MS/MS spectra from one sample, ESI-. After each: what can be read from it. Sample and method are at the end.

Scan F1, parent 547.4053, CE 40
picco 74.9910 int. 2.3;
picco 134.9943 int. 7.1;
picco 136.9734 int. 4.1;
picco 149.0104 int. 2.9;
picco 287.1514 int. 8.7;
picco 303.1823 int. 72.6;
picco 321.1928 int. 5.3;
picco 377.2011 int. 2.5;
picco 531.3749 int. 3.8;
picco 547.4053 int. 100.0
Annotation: Main product ions: 303.1823 C15H27O6-, 287.1514 C14H23O6-. Formula only (level 4): ion C30H59O6S-; adduct uncertain. Retention time: 925 s.

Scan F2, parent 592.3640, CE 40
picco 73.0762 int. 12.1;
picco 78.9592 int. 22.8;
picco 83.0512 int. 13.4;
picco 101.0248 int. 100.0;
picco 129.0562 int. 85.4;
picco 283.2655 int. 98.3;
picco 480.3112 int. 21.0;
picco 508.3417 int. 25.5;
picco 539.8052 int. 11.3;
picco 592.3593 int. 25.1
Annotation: Ion formula C29H55NO9P-; adduct and structure open. Confidence 1.00. Retention time: 912 s.

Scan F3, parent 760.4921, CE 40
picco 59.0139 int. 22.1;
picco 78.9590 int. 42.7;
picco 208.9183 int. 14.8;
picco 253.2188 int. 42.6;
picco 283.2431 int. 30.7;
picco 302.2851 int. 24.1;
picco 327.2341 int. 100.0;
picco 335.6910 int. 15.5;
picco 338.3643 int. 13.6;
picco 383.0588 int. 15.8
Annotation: Fragments: 327.2341 C22H31O2-, 283.2431 C21H31-, 253.2188 C16H29O2-, 78.9590 O3P-, 59.0139 C2H3O2-. Likely formula C43H72NO8P ([M-H]-, ion C43H71NO8P-). Likely class: Glycerophospholipids. Confidence 0.95. Retention time: 917 s.

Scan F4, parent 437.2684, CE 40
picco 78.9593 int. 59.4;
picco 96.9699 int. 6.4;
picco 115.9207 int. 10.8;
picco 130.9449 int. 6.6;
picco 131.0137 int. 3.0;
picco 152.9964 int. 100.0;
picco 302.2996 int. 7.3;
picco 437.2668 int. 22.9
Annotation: Fragment formulas: 152.9964 C3H6O5P-, 78.9593 O3P-. Ion formula C21H42O7P-; adduct and structure open. Likely class: Glycerophospholipids. Possibly formed in the source. Confidence 0.99. Retention time: 917 s.

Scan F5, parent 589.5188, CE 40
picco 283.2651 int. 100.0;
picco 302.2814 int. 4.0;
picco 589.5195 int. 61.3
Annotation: Ion formula C36H70NaO4-; adduct and structure open. This ion alone may not settle the call. Confidence 0.91. Retention time: 920 s.

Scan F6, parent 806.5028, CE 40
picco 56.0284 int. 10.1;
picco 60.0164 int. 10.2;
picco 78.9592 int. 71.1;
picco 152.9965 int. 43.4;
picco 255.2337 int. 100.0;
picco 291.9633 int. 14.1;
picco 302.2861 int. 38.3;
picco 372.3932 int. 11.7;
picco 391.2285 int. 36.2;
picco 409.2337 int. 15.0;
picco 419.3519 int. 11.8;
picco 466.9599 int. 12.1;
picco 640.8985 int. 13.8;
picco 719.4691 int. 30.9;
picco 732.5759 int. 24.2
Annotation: Fragments: 302.2861 C21H36N-, 255.2337 C16H31O2-, 152.9965 C3H6O5P-, 78.9592 O3P-. Likely formula C44H74NO10P ([M-H]-, ion C44H73NO10P-). Likely class: Glycerophospholipids. Confidence 0.96. Retention time: 939 s.

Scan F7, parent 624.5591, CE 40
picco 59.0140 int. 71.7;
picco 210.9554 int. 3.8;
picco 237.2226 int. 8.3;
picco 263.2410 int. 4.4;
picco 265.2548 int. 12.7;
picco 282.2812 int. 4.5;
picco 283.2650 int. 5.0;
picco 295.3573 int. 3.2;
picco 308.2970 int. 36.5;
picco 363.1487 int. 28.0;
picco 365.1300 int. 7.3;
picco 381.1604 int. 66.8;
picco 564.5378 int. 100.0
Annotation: Likely formula C36H71NO3 ([M+CH3COO]-, ion C38H74NO5-). Likely class: Sphingolipids. Confidence 0.95. Retention time: 924 s.

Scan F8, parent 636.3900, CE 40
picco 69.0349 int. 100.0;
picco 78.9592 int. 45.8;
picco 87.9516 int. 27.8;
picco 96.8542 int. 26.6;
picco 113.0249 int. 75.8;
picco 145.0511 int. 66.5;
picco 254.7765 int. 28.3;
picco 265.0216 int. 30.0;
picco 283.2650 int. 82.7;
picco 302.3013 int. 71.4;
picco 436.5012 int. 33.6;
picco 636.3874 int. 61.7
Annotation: Peaks explained: 283.2650 C18H35O2-, 145.0511 C6H9O4-, 113.0249 C5H5O3-, 78.9592 O3P-, 69.0349 C4H5O-. Likely formula C31H60NO10P ([M-H]-, ion C31H59NO10P-). Likely class: Glycerophospholipids. Confidence 0.91. Retention time: 917 s.

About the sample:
Organism: Mus musculus
Instrument: Thermo Q Exactive HF hybrid Orbitrap
Study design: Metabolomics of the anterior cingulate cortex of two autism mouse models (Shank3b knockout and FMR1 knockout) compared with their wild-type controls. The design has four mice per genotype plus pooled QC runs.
Genotype: wild type
Material: anterior cingulate cortex
Strain: C57 (wild-type control for Shank3b)
This injection: chromatography: Reversed phase; Thermo Hypersil GOLD aQ (100 x 2.1mm,1.9um); sample source: Anterior Cingulate Cortex
Dataset: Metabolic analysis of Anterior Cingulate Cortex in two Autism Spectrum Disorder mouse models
